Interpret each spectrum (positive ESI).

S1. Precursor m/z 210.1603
109.076; 100 "C6H9N2+" / 210.160; 48 "C11H20N3O+ precursor" / 126.103; 35 "C6H12N3+ (C5H8O lost)" / 192.150; 13 "C11H18N3+ (H2O lost)" / 186.965; 6
Which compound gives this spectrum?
Ion C11H20N3O+, likely [M+H]+ of C11H19N3O; structure open. Class: Fatty Acyls. Confidence 0.99. Observed at 0.7 min.

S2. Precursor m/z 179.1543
109.076; 100 "C6H9N2+ (C5H10 lost)" / 179.154; 100 "C11H19N2+ precursor" / 71.086; 23 "C5H11+" / 123.092; 15 "C7H11N2+ (C4H8 lost)" / 119.049; 12 / 120.053; 8 / 58.066; 8 "C3H8N+" / 124.158; 7 / 68.039; 5
What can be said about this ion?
The ion is C11H19N2+. Confidence 0.99. Observed at 1.1 min.

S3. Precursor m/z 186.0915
186.092; 100 "C12H12NO+ precursor" / 168.081; 43 "C12H10N+ (H2O lost)" / 86.097; 18 / 158.060; 14 "C10H8NO+ (C2H4 lost)" / 72.081; 14 / 70.066; 9 "C4H8N+" / 58.024; 5
Best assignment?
Ion C12H12NO+, likely [M+H]+ of C12H11NO; structure open. Confidence 0.94. Observed at 1.1 min.

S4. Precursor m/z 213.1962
142.123; 100 "C8H16NO+ (C4H9N lost)" / 213.196; 67 "C12H25N2O+ precursor" / 72.081; 17 "C4H10N+" / 86.097; 12 "C5H12N+" / 84.960; 10 / 148.862; 8 / 112.889; 7 / 114.092; 7 "C6H12NO+ (C6H13N lost)" / 70.066; 6 "C4H8N+" / 126.083; 6 / 197.938; 6 / 97.010; 5 / 53.962; 5
Annotation?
The ion is C12H25N2O+. Confidence 0.97. Observed at 1.0 min.

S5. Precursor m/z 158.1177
158.118; 100 "C8H16NO2+ precursor" / 97.065; 41 "C6H9O+ (C2H7NO lost)" / 125.003; 19 / 69.071; 18 "C5H9+ (C3H7NO2 lost)" / 55.935; 14 / 97.102; 11 "C7H13+ (CH3NO2 lost)" / 146.961; 11 / 128.951; 9 / 106.992; 8 / 97.008; 8 / 83.050; 7 "C5H7O+ (C3H9NO lost)" / 55.055; 6 "C4H7+" / 135.946; 5 / 140.107; 3 "C8H14NO+ (H2O lost)" / 59.050; 3 "C3H7O+ (C5H9NO lost)" / 117.960; 3 / 88.969; 3 / 85.065; 3 "C5H9O+ (C3H7NO lost)" / 84.081; 3 "C5H10N+ (C3H6O2 lost)" / 70.066; 2 "C4H8N+ (C4H8O2 lost)" / 122.096; 2 "C8H12N+ (2 H2O lost)" / 86.097; 2 "C5H12N+ (C3H4O2 lost)" / 125.961; 2 / 72.938; 2 / 67.055; 2 "C5H7+ (C3H9NO2 lost)"
Best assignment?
The ion is C8H16NO2+. Confidence 1.00. Observed at 1.9 min.

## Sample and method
Organism: Rattus norvegicus
Mass spectrometer: Q Exactive
Sample: treatment: control diet; extract: methanol-water methanol-water (1:1); time: time point 3; sleep: ad libitum; method: C18 reverse phase, positive mode, Q Exactive; strain: Sprague Dawley; material: feces; latitude and longitude as deposited: 42.06 N, 87.67 W
Data set: ONR Primary - Stool and Plasma
Tags: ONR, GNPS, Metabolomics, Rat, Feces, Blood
